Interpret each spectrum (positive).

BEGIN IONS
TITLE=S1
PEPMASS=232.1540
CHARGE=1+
84.9599 3
95.0856 8 C7H11+
109.1014 100 C8H13+
110.1050 6
127.1118 47 C8H15O+
128.1148 5
137.0960 52 C9H13O+ (C2H9NO3 lost)
138.0992 4
155.1065 47 C9H15O2+ (C2H7NO2 lost)
156.1097 4
215.1275 16 C11H19O4+ (NH3 lost)
END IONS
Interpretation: Ion formula C11H22NO4+; adduct and structure open. Retention 851 s.

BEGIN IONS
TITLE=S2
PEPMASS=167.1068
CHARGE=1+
57.0341 13 C3H5O+
67.0546 4
73.0652 4
79.0545 5 C6H7+ (C4H8O2 lost)
83.0495 10 C5H7O+ (C5H8O lost)
84.9601 10
85.0651 18 C5H9O+ (C5H6O lost)
90.9478 4
93.0703 8 C7H9+ (C3H6O2 lost)
95.0495 100 C6H7O+ (C4H8O lost)
104.9485 5
105.0703 4 C8H9+ (C2H6O2 lost)
106.9638 8
107.0857 10 C8H11+ (C2H4O2 lost)
121.1012 8 C9H13+ (CH2O2 lost)
131.0856 4
149.0961 24 C10H13O+ (H2O lost)
167.1068 14 C10H15O2+ precursor
END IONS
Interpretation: Ion formula C10H15O2+; adduct and structure open. Retention 839 s.

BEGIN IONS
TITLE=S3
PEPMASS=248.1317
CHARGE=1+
57.0338 5 C3H5O+
67.0547 4
67.9011 6
67.9041 5
76.0219 6 C2H6NS+
109.1012 9 C8H13+
122.0273 77 C3H8NO2S+
127.1119 56 C8H15O+
159.0838 100 C8H15OS+ (C3H7NO2 lost)
160.0867 7
248.1326 9 C11H22NO3S+ precursor
END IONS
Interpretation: Ion C11H22NO3S+, likely [M+H]+ of C11H21NO3S; structure open. Class: Carboxylic acids and derivatives. Retention 785 s.
Candidates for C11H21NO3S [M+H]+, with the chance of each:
- CCCCCC(=O)CCSCC(N)C(=O)O (in silico): 10%
- none of these: 90%

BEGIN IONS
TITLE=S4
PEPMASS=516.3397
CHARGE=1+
74.0604 9 C3H8NO+
86.0969 100 C5H12N+
143.1181 31 C7H15N2O+
169.1335 4 C9H17N2O+
171.1128 44 C8H15N2O2+
187.1440 19 C9H19N2O2+
197.1281 3
215.1392 41 C10H19N2O3+
233.1496 42 C10H21N2O4+
239.1756 7 C13H23N2O2+
243.1339 4
284.1966 28 C14H26N3O3+
328.2229 15 C16H30N3O4+
346.2334 11 C16H32N3O5+
367.2336 8 C18H31N4O4+
385.2441 24 C18H33N4O5+
386.2475 4
498.3272 14
END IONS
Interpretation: Ion C24H46N5O7+, likely [M+H]+ of C24H45N5O7; structure open. Class: Carboxylic acids and derivatives. Retention 843 s.

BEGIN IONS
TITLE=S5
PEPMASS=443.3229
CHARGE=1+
70.0656 5 C4H8N+
72.0813 15 C4H10N+
86.0968 100 C5H12N+
120.0808 6 C8H10N+
136.0758 3
185.1649 62 C10H21N2O+
186.1683 4
213.1599 68 C11H21N2O2+
214.1631 5
231.1703 69 C11H23N2O3+
232.1741 4
326.2438 13 C17H32N3O3+
386.1707 3
END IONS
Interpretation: Ion C22H43N4O5+, likely [M+H]+ of C22H42N4O5; structure open. Class: Polypeptides. Retention 766 s.
Candidates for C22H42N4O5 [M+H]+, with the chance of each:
- CC(C)CC(NC(=O)C(NC(=O)C(CC(C)C)NC(=O)C(N)C(C)C)C(C)C)C(=O)O: 11%
- none of these: 89%

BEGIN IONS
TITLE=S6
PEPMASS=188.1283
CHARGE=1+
59.0498 5 C3H7O+
65.9956 4
67.0547 5 C5H7+
79.0547 7 C6H7+
83.0859 8 C6H11+
84.9603 5
88.0219 25
91.0548 4 C7H7+ (C2H11NO3 lost)
93.0702 29 C7H9+ (C2H9NO3 lost)
107.0858 100 C8H11+ (CH7NO3 lost)
125.0966 9 C8H13O+ (CH5NO2 lost)
135.0806 15 C9H11O+ (2 H2O + NH3 lost)
153.0910 10 C9H13O2+ (H2O + NH3 lost)
165.0248 7
171.1014 21 C9H15O3+ (NH3 lost)
175.0454 6
179.8672 4
188.1304 6 C9H18NO3+ precursor
END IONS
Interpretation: Ion C9H18NO3+, likely [M+NH4]+ of C9H14O3; structure open. Retention 766 s.

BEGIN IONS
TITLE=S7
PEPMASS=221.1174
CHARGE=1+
57.0340 9 C3H5O+
57.0706 27 C4H9+
83.0860 8 C6H11+
85.0651 18 C5H9O+
95.0495 15 C6H7O+
107.0861 7 C8H11+
109.1014 9 C8H13+
111.0805 21 C7H11O+
113.0599 100 C6H9O2+
121.0648 10 C8H9O+
137.0964 16 C9H13O+ (C4H4O2 lost)
149.0599 11 C9H9O2+ (C4H8O lost)
153.0911 13 C9H13O2+ (C4H4O lost)
161.0963 7 C11H13O+ (C2H4O2 lost)
165.0914 26 C10H13O2+ (C3H4O lost)
175.1480 12
193.1589 32
221.1173 6 C13H17O3+ precursor
END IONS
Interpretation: Ion C13H17O3+, likely [M+H]+ of C13H16O3; structure open. Retention 845 s.

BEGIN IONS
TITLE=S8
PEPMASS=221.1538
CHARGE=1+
57.0341 9 C3H5O+
57.0705 28 C4H9+
83.0857 7 C6H11+
85.0651 19 C5H9O+
95.0493 14 C6H7O+
107.0857 8 C8H11+
109.1012 12 C8H13+
111.0807 22 C7H11O+
113.0600 100 C6H9O2+
121.0645 9 C8H9O+
137.0963 17 C9H13O+ (C5H8O lost)
149.0597 14 C9H9O2+ (C5H12 lost)
153.0907 13 C9H13O2+ (C5H8 lost)
161.0959 8 C11H13O+ (C3H8O lost)
165.0912 25 C10H13O2+ (C4H8 lost)
175.1481 20 C13H19+ (CH2O2 lost)
193.1591 36 C13H21O+ (CO lost)
221.1535 30 C14H21O2+ precursor
END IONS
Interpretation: Ion formula C14H21O2+; adduct and structure open. Retention 846 s.

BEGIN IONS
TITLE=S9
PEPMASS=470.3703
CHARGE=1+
65.0505 12
70.0656 3
72.0813 8 C4H10N+
86.0968 8 C5H12N+
130.0498 5 C5H8NO3+
136.0755 3
147.0770 7 C5H11N2O3+
209.1654 3
322.2485 9 C18H32N3O2+
435.3329 41 C24H43N4O3+ (H2O + NH3 lost)
436.3341 4
453.3436 100 C24H45N4O4+ (NH3 lost)
454.3462 14
END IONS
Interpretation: Ion C24H48N5O4+, likely [M+NH4]+ of C24H44N4O4; structure open. Retention 739 s.
Candidates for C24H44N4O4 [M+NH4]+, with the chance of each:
- O=C1CCCCCNC(=O)CCCCCNC(=O)CCCCCNC(=O)CCCCCN1: 34%
- CC(C)CC1NC(=O)C(CC(C)C)NC(=O)C(CC(C)C)NC(=O)C(CC(C)C)NC1=O: 6%
- none of these: 60%

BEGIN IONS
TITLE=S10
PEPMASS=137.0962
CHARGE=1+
55.0184 3
55.0547 5 C4H7+ (C5H6O lost)
67.0547 48 C5H7+ (C4H6O lost)
69.0340 34 C4H5O+ (C5H8 lost)
69.0703 4
79.0546 12 C6H7+ (C3H6O lost)
81.0703 48 C6H9+ (C3H4O lost)
91.0545 24 C7H7+ (C2H6O lost)
93.0702 57 C7H9+ (C2H4O lost)
95.0494 10 C6H7O+ (C3H6 lost)
95.0858 100 C7H11+ (C2H2O lost)
109.0650 9 C7H9O+ (C2H4 lost)
109.1014 39 C8H13+ (CO lost)
119.0856 25 C9H11+ (H2O lost)
137.0961 65 C9H13O+ precursor
END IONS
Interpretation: Ion formula C9H13O+; adduct and structure open. Retention 815 s.

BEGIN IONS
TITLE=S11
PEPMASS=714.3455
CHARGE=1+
65.0658 24
120.0810 100 C8H10N+
136.0757 87 C8H10NO+
177.1023 22 C10H13N2O+
187.1442 84 C9H19N2O2+
205.0972 37 C11H13N2O2+
215.1391 72 C10H19N2O3+
221.0917 25 C11H13N2O3+
280.1292 33 C13H18N3O4+
337.1503 16
368.1612 17
378.2029 15
435.2235 20
500.2139 50 C24H30N5O7+
554.2994 17
564.2835 17
582.2906 16 C25H40N7O9+
714.3408 16 C34H48N7O10+ precursor
END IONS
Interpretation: Ion C34H48N7O10+, likely [M+H]+ of C34H47N7O10; structure open. Retention 739 s.

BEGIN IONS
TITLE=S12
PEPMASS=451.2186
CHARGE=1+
86.0968 12 C5H12N+
120.0808 100 C8H10N+
121.0840 3
143.1179 18 C7H15N2O+
171.1128 9 C8H15N2O2+
281.1131 35 C13H17N2O5+
282.1165 3
318.1813 4
END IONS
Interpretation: Ion C21H31N4O7+, likely [M+H]+ of C21H30N4O7; structure open. Class: Polypeptides. Retention 728 s.

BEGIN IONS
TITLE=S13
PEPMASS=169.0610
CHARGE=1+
95.0857 4
123.0681 7
152.0580 100 C7H8N2O2+•
153.0614 3
169.0607 44 C7H9N2O3+ precursor
END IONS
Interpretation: Ion C7H9N2O3+, likely [M+H]+ of C7H8N2O3; structure open. Class: Benzene and substituted derivatives. Retention 754 s.
Candidates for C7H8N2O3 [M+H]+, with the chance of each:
- 2-methoxy-5-nitroaniline, COc1ccc([N+](=O)[O-])cc1N: 35%
- 2-Methoxy-4-nitroaniline, COc1cc([N+](=O)[O-])ccc1N: 27%
- none of these: 38%

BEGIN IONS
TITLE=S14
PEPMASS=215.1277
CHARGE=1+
67.0547 4 C5H7+
69.0703 3
95.0858 11 C7H11+
109.1014 100 C8H13+
110.1048 5
127.1117 24 C8H15O+ (C3H4O3 lost)
137.0961 37 C9H13O+ (C2H6O3 lost)
155.1067 15 C9H15O2+ (C2H4O2 lost)
END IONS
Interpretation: Ion formula C11H19O4+; adduct and structure open. Retention 851 s.

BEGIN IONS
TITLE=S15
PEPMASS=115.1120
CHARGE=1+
52.9743 12
54.9367 14
55.0549 100 C4H7+ (C3H8O lost)
59.0495 57 C3H7O+ (C4H8 lost)
60.0450 23
64.8915 12
65.8923 12
69.0704 69 C5H9+ (C2H6O lost)
71.0859 16 C5H11+ (C2H4O lost)
97.0650 23
END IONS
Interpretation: Ion C7H15O+, likely [M+H]+ of C7H14O; structure open. Class: Organooxygen compounds. Retention 748 s.
Candidates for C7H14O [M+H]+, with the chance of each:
- 3-Methylhexanal, CCCC(C)CC=O: 8%
- 4-methyl-2-hexanone, CCC(C)CC(C)=O: 8%
- Heptanal, CCCCCCC=O: 7%
- 5-Methyl-2-hexanone, CC(=O)CCC(C)C: 6%
- heptan-2-one, CCCCCC(C)=O: 6%
- none of these: 65%

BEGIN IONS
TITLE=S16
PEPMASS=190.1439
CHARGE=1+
67.0546 7 C5H7+
69.0341 15 C4H5O+
71.0497 6 C4H7O+
84.9600 10
91.0544 4 C7H7+ (C2H13NO3 lost)
93.0702 21 C7H9+ (C2H11NO3 lost)
95.0858 84 C7H11+ (C2H9NO3 lost)
99.0442 4 C5H7O2+ (C4H13NO lost)
109.1014 28 C8H13+ (CH7NO3 lost)
113.0598 4
119.0856 24 C9H11+ (H9NO3 lost)
128.9498 4
135.0804 17
137.0961 100 C9H13O+ (2 H2O + NH3 lost)
138.0996 4
146.9614 4
155.1065 32 C9H15O2+ (H2O + NH3 lost)
163.0278 13
END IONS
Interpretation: Ion C9H20NO3+, likely [M+NH4]+ of C9H16O3; structure open. Retention 815 s.

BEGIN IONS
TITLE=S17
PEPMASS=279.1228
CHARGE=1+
57.0705 9 C4H9+
67.0670 6
123.0440 14 C7H7O2+
125.0232 10 C6H5O3+
145.1011 6 C11H13+
149.0234 100 C8H5O3+
150.0266 5
173.0960 4 C12H13O+
177.0544 5 C10H9O3+
191.1068 28 C12H15O2+ (C3H4O3 lost)
195.0649 6 C10H11O4+ (C5H8O lost)
209.1170 23 C12H17O3+ (C3H2O2 lost)
215.1074 5 C14H15O2+ (CH2O2 + H2O lost)
219.1014 15 C13H15O3+ (C2H4O2 lost)
233.1172 7 C14H17O3+ (CH2O2 lost)
237.1122 7 C13H17O4+ (C2H2O lost)
251.1275 34 C14H19O4+ (CO lost)
279.1220 6 C15H19O5+ precursor
END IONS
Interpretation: Ion C15H19O5+, likely [M+H]+ of C15H18O5; structure open. Retention 839 s.

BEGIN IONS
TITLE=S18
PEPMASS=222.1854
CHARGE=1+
57.0704 11 C4H9+
64.9514 6
64.9549 46
83.0861 6 C6H11+
109.1014 6 C8H13+
111.0806 9 C7H11O+
121.0648 6 C8H9O+
137.0960 11 C9H13O+ (C5H11N lost)
149.0234 46
153.0906 6
165.0904 9
175.1490 7 C13H19+ (CH5NO lost)
177.0547 20
177.1273 100 C12H17O+ (C2H7N lost)
178.1305 9
193.1587 13 C13H21O+ (CH3N lost)
194.1619 6
222.1851 47 C14H24NO+ precursor
END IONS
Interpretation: Ion formula C14H24NO+; adduct and structure open. Class: Benzene and substituted derivatives. Retention 815 s.

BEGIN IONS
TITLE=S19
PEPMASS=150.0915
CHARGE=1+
55.9351 22
59.0500 4
71.9297 9
72.9375 10
84.9600 6
90.9481 19
104.9636 7
105.0701 100 C8H9+ (CH3NO lost)
105.9350 11
105.9631 14
106.0734 6
107.0856 4
108.9587 10
109.0650 4
119.0193 4
123.9454 23
125.9609 4
150.0913 7 C9H12NO+ precursor
END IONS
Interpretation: Ion formula C9H12NO+; adduct and structure open. Retention 739 s.

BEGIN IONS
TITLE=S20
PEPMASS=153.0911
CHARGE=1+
57.0341 65 C3H5O+ (C6H8O lost)
67.0546 21 C5H7+ (C4H6O2 lost)
69.0703 24 C5H9+ (C4H4O2 lost)
79.0546 83 C6H7+ (C3H6O2 lost)
81.0703 41 C6H9+ (C3H4O2 lost)
93.0701 47 C7H9+ (C2H4O2 lost)
95.0858 30 C7H11+ (C2H2O2 lost)
97.0650 62 C6H9O+ (C3H4O lost)
107.0857 100 C8H11+ (CH2O2 lost)
109.0648 16 C7H9O+ (C2H4O lost)
109.1014 47 C8H13+ (CO2 lost)
111.0443 16 C6H7O2+ (C3H6 lost)
111.0806 23 C7H11O+ (C2H2O lost)
117.0697 17 C9H9+ (2 H2O lost)
121.0285 44
135.0801 44 C9H11O+ (H2O lost)
135.1167 52
153.0909 36 C9H13O2+ precursor
END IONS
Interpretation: Ion C9H13O2+, likely [M+H]+ of C9H12O2; structure open. Retention 791 s.
Candidates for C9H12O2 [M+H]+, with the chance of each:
- 2-Propenyl 2,4-hexadienoate, C=CCOC(=O)C=CC=CC: 7%
- [(2Z,4Z)-hepta-2,4,6-trienyl] acetate, C=CC=CC=CCOC(C)=O: 4%
- none of these: 89%

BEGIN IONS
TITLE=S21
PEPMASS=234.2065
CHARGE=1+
56.0502 1 C3H6N+
57.0706 1 C4H9+
58.0657 3 C3H8N+
62.0008 1
71.0861 1 C5H11+
74.0606 3 C3H8NO+
86.0599 1 C4H8NO+
118.0863 1 C5H12NO2+
122.0815 6 C4H12NO3+
127.0750 1 C7H11O2+
145.0860 1
179.1059 1
186.1853 13 C11H24NO+ (CH4O2 lost)
187.1883 1
216.1958 1 C12H26NO2+ (H2O lost)
217.1069 1
234.2063 100 C12H28NO3+ precursor
END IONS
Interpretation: Ion formula C12H28NO3+; adduct and structure open. Class: Organonitrogen compounds. Retention 769 s.

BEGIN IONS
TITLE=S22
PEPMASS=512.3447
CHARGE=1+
70.0656 20 C4H8N+
86.0967 24 C5H12N+
173.0920 100 C7H13N2O3+
174.0950 5
199.1806 18 C11H23N2O+
227.1753 39 C12H23N2O2+
286.1760 12 C13H24N3O4+
340.2597 8 C18H34N3O3+
END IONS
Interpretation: Ion C25H46N5O6+, likely [M+H]+ of C25H45N5O6; structure open. Class: Polypeptides. Retention 759 s.

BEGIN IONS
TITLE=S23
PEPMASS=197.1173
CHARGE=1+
73.8750 3
85.0652 6
93.0703 4 C7H9+
94.0044 2
107.0857 11 C8H11+ (C3H6O3 lost)
109.1015 3 C8H13+ (C3H4O3 lost)
121.0648 3 C8H9O+ (C3H8O2 lost)
133.1010 8 C10H13+ (CH2O2 + H2O lost)
135.1169 33 C10H15+ (CH2O3 lost)
145.8566 2
151.1121 4 C10H15O+ (CH2O2 lost)
161.0962 12 C11H13O+ (2 H2O lost)
179.1066 64 C11H15O2+ (H2O lost)
180.1097 6
197.1172 100 C11H17O3+ precursor
END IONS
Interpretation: C11H16O3, seen as [M+H]+. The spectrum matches Loliolide, CC1(C)CC(O)CC2(C)OC(=O)C=C12 (MSI level 2). Class: Organoheterocyclic compounds > Benzofurans. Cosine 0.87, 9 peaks. Retention 738 s.

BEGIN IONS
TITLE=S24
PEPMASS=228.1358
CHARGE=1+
57.0705 10 C4H9+
78.0948 6
98.9842 21 H4O4P+
107.1378 5
109.9908 5
127.0156 38 C2H8O4P+
155.0466 57 C4H12O4P+ (C4H11N lost)
183.0781 100 C6H16O4P+ (C2H7N lost)
END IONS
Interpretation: Ion C8H23NO4P+, likely [M+NH4]+ of C8H19O4P; structure open. Class: Organic phosphoric acids and derivatives. Retention 801 s.
Candidates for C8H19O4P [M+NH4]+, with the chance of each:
- butyl diethyl phosphate, CCCCOP(=O)(OCC)OCC: 40%
- diethyl 2-methylpropyl phosphate, CCOP(=O)(OCC)OCC(C)C: 3%
- none of these: 57%

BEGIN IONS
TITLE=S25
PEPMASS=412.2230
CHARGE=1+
72.0813 56 C4H10N+
86.0967 5 C5H12N+
120.0809 100 C8H10N+
121.0843 5
166.0866 6 C9H12NO2+
219.1493 91 C13H19N2O+
220.1525 8
247.1441 32 C14H19N2O2+
248.1476 4
313.1543 18 C18H21N2O3+ (C5H9NO lost)
END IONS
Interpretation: Ion C23H30N3O4+, likely [M+H]+ of C23H29N3O4; structure open. Retention 767 s.
Candidates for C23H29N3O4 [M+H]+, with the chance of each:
- Val-Phe-Phe, CC(C)C(N)C(=O)NC(Cc1ccccc1)C(=O)NC(Cc1ccccc1)C(=O)O: 30%
- Phe-Val-Phe, CC(C)C(NC(=O)C(N)Cc1ccccc1)C(=O)NC(Cc1ccccc1)C(=O)O: 4%
- none of these: 66%

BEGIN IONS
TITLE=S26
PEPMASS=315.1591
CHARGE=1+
85.0288 6 C4H5O2+
131.0859 7 C10H11+
145.1010 22 C11H13+
171.1165 10 C13H15+
185.0956 14 C13H13O+
195.1160 6
199.1116 41 C14H15O+
200.1148 7
217.1222 8 C14H17O2+ (C5H6O2 lost)
223.1118 14 C16H15O+ (C3H8O3 lost)
225.0911 52 C15H13O2+ (C4H10O2 lost)
227.0710 10 C14H11O3+ (C5H12O lost)
231.1380 47 C15H19O2+ (C4H4O2 lost)
241.1224 100 C16H17O2+ (C3H6O2 lost)
242.1253 8
257.1164 42
283.1321 13
315.1614 6 C19H23O4+ precursor
END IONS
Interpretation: Ion formula C19H23O4+; adduct and structure open. Retention 839 s.

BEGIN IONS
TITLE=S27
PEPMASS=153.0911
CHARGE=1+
55.0183 5 C3H3O+ (C6H10O lost)
67.0547 6 C5H7+ (C4H6O2 lost)
69.0703 6 C5H9+ (C4H4O2 lost)
79.0547 12 C6H7+ (C3H6O2 lost)
81.0702 6 C6H9+ (C3H4O2 lost)
88.9526 4
91.0546 13 C7H7+ (C2H6O2 lost)
93.0702 100 C7H9+ (C2H4O2 lost)
95.0858 11 C7H11+ (C2H2O2 lost)
97.0651 22 C6H9O+ (C3H4O lost)
107.0857 31 C8H11+ (CH2O2 lost)
109.1013 14 C8H13+ (CO2 lost)
111.0441 7 C6H7O2+ (C3H6 lost)
111.0807 5 C7H11O+ (C2H2O lost)
121.0287 19
135.0803 23 C9H11O+ (H2O lost)
135.1167 13
153.0909 9 C9H13O2+ precursor
END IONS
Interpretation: Ion formula C9H13O2+; adduct and structure open. Retention 764 s.

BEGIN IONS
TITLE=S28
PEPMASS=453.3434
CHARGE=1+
56.0500 1 C3H6N+
67.9407 3
70.0658 2 C4H8N+
86.0967 9 C5H12N+
100.1123 4 C6H14N+
120.0811 2 C8H10N+
129.1019 2 C6H13N2O+
184.0577 1
209.1651 10 C12H21N2O+
210.1485 9 C12H20NO2+
226.1914 5 C12H24N3O+
227.1759 2 C12H23N2O2+
266.3109 1
326.2807 3 C18H36N3O2+
336.2285 7 C18H30N3O3+
435.3331 29 C24H43N4O3+ (H2O lost)
436.3329 3
453.3432 100 C24H45N4O4+ precursor
END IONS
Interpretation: Ion formula C24H45N4O4+; adduct and structure open. Class: Lactams. Retention 775 s.

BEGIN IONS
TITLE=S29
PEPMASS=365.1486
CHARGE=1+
98.9844 36 H4O4P+
116.0709 4
127.0154 45 C2H8O4P+
155.0467 66 C4H12O4P+
183.0779 100 C6H16O4P+
184.0819 4
END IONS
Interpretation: Ion formula C12H31O8P2+; adduct and structure open. Class: Organic phosphoric acids and derivatives. Retention 802 s.

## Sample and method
Species: Pavona decussata
Mass spectrometer: ThermoTM Q-ExactiveTM mass spectrometer
Preparation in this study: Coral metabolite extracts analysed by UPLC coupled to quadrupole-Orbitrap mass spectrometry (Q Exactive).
Material: coral
Study: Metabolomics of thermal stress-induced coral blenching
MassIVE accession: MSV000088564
